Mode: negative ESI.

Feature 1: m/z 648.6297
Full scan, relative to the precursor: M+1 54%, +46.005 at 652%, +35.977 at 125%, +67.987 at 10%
m/z 237.222  322 (C16H29O-); 263.238  179 (C18H31O-); 266.249  71 (C17H32NO-); 349.348  293 (C24H45O-); 365.379  51; 366.374  179 (C24H48NO-); 367.359  115; 392.390  999 (C26H50NO-); 408.385  117 (C26H50NO2-); 600.609  81; 616.605  50; 618.619  85 (C41H80NO2- (loss of CH2O)); 648.630  405 (C42H82NO3- (precursor))
Assignment: [M-H]- of C42H83NO3. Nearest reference: Cer 42:1;O2; the fit is partial. Sum composition; the individual chains are not resolved. Belongs to ceramide. tR 3.6 min. CE 32.5.

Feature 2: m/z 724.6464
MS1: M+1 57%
m/z 59.012  224; 75.008  87; 89.023  236; 225.222  98 (C15H29O-); 255.232  172 (C16H31O2-); 267.233  675 (C17H31O2-); 279.231  178; 347.336  107; 364.359  350; 365.341  438; 390.375  175 (C26H48NO-); 392.388  113; 406.369  289 (C26H48NO2-); 408.384  617 (C26H50NO2-); 420.384  451 (C27H50NO2-); 664.625  999 (C42H82NO4- (loss of C2H4O2))
Assignment: [M+CH3COO]- of Cer 42:1;O3, C42H83NO4; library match, given at the level the spectrum supports. Belongs to ceramide. tR 3.5 min. CE 32.5.

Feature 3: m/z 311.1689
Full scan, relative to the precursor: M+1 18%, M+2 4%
m/z 183.011  102 (C8H7O3S-); 184.019  8; 197.028  6 (C9H9O3S-); 311.169  999 (C17H27O3S- (precursor))
Assignment: Likely formula C17H28O3S ([M-H]-, ion C17H27O3S-). Likely class: Benzene and substituted derivatives. (p = 0.99). tR 4.0 min. CE 32.5.
Candidates for C17H28O3S [M-H]-, with the chance of each: 4-undecan-3-ylbenzenesulfonic acid, CCCCCCCCC(CC)c1ccc(S(=O)(=O)O)cc1 (0.13); 4-undecan-6-ylbenzenesulfonic acid, CCCCCC(CCCCC)c1ccc(S(=O)(=O)O)cc1 (0.11); C11-LAS, CCCCCCC(CCCC)c1ccc(S(=O)(=O)O)cc1 (0.07); 4-undecan-2-ylbenzenesulfonic acid, CCCCCCCCCC(C)c1ccc(S(=O)(=O)O)cc1 (0.07); something else (0.62)

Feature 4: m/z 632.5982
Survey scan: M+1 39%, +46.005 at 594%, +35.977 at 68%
m/z 223.206  187 (C15H27O-); 347.335  148; 365.342  183 (C24H45O2-); 376.359  245; 378.373  213 (C25H48NO-); 390.374  999 (C26H48NO-); 402.885  183; 469.971  152; 558.098  155; 632.600  423 (C41H78NO3- (precursor))
Assignment: Likely formula C41H79NO3 ([M-H]-, ion C41H78NO3-). Likely class: Sphingolipids. (p = 0.97). tR 3.5 min. CE 32.5.

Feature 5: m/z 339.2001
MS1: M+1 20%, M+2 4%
m/z 183.011  78 (C8H7O3S-); 197.027  6 (C9H9O3S-); 339.200  999 (C19H31O3S- (precursor))
Assignment: Likely formula C19H32O3S ([M-H]-, ion C19H31O3S-). Likely class: Benzene and substituted derivatives. (p = 0.95). tR 4.0 min. CE 32.5.

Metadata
Sample origin: Homo sapiens
MS platform: Thermo Q Exactive Orbitrap
Study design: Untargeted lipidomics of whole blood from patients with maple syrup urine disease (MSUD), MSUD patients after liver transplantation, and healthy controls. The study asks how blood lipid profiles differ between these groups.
This injection: method: reversed-phase C18, negative mode; material: whole blood; clinical group: healthy control; extract: methanol; chromatography: Reversed phase; Phenomenex Kinetex C18 (30 x 2.1mm,1.7um)
Study: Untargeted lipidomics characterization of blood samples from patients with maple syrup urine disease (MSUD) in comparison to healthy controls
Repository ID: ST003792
